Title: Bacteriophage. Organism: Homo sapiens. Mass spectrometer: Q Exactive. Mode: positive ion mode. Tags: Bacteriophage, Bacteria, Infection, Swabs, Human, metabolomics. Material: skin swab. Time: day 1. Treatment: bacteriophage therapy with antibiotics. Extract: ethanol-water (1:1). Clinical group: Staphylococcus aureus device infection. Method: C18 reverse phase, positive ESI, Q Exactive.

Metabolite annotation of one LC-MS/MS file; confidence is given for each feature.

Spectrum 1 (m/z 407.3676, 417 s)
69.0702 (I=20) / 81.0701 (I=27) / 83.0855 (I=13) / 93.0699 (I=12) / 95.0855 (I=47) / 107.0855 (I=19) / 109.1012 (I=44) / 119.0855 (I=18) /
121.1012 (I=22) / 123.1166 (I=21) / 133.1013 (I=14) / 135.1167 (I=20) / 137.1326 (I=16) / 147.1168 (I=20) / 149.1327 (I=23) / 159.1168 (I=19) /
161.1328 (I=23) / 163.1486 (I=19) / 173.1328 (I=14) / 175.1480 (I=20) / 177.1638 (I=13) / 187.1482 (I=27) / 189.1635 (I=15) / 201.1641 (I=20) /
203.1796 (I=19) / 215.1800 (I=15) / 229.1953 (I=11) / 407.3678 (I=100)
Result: Composition C30H47+; not identified further.
Assigned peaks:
  69.0702 C5H9+
  81.0701 C6H9+
  83.0855 C6H11+
  93.0699 C7H9+
  95.0855 C7H11+
  107.0855 C8H11+
  109.1012 C8H13+
  119.0855 C9H11+
  121.1012 C9H13+
  123.1166 C9H15+
  133.1013 C10H13+
  135.1167 C10H15+
  137.1326 C10H17+
  147.1168 C11H15+
  149.1327 C11H17+
  159.1168 C12H15+
  161.1328 C12H17+
  163.1486 C12H19+
  173.1328 C13H17+
  175.1480 C13H19+
  177.1638 C13H21+
  187.1482 C14H19+
  189.1635 C14H21+
  201.1641 C15H21+
  203.1796 C15H23+
  215.1800 C16H23+
  229.1953 C17H25+
  407.3678 precursor

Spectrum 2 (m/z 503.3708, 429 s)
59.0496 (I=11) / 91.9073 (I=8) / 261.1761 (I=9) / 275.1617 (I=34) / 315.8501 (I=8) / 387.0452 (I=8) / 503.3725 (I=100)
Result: No annotation.

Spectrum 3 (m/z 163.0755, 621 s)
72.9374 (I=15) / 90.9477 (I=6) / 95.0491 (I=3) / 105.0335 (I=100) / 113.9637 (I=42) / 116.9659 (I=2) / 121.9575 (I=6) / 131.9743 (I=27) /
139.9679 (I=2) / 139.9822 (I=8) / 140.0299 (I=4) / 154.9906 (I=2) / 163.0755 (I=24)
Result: Composition C10H11O2+; not identified further.
Structure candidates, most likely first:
  Benzoylacetone, CC(=O)CC(=O)c1ccccc1 as [M+H]+: 0.30
  Allyl benzoate, C=CCOC(=O)c1ccccc1 as [M+H]+: 0.06
  2-hydroxypropyl benzoate, CC(O)COC(=O)c1ccccc1 as [M+H-H2O]+: 0.05
  3-hydroxypropyl benzoate, O=C(OCCCO)c1ccccc1 as [M+H-H2O]+: 0.03
  none of these: 0.56
Assigned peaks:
  105.0335 C7H5O+ loss of C3H6O
  163.0755 precursor

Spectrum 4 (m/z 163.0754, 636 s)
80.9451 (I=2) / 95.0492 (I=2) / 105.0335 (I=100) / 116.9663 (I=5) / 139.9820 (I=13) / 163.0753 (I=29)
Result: Composition C10H11O2+; not identified further.
Structure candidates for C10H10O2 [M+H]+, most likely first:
  Allyl benzoate, C=CCOC(=O)c1ccccc1: 0.30
  Benzoylacetone, CC(=O)CC(=O)c1ccccc1: 0.17
  none of these: 0.53
Assigned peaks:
  105.0335 C7H5O+ loss of C3H6O
  163.0753 precursor

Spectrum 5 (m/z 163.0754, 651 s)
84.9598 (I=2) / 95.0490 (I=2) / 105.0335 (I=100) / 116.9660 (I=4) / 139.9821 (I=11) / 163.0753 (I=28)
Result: Composition C10H11O2+; not identified further.
Structure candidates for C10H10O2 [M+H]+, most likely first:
  Allyl benzoate, C=CCOC(=O)c1ccccc1: 0.30
  Benzoylacetone, CC(=O)CC(=O)c1ccccc1: 0.17
  none of these: 0.53
Assigned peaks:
  105.0335 C7H5O+ loss of C3H6O
  163.0753 precursor
